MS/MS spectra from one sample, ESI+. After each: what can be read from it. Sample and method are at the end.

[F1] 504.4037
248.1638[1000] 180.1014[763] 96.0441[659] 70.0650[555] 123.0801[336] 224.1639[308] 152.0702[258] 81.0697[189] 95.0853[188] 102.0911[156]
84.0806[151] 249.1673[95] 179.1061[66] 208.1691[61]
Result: Composition C31H54NO4+; not identified further. (p = 0.97). RT 9.0 min.

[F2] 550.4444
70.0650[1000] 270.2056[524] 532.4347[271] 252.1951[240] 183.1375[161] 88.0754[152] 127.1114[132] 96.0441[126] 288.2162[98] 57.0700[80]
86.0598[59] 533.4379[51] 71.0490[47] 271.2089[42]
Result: C33H60NO5+; most likely C33H59NO5 as [M+H]+. No structure assigned. (p = 0.96). RT 9.1 min.

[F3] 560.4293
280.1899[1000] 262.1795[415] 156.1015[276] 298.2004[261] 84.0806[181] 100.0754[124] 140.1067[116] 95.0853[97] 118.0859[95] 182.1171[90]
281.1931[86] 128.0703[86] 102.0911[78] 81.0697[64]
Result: Tentative composition C34H58NO5+. (p = 0.78). RT 9.1 min.

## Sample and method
Source given for the study: Alternaria
Instrument: Q Exactive
Study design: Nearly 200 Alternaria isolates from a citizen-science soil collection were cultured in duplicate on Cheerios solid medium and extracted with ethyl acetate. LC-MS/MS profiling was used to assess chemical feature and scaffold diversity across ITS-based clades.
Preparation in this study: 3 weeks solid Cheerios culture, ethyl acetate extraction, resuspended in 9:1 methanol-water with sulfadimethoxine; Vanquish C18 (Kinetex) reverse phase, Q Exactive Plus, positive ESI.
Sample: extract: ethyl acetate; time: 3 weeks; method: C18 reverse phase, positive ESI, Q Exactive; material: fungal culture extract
Title: Chemical and Genetic Fungal Diversity
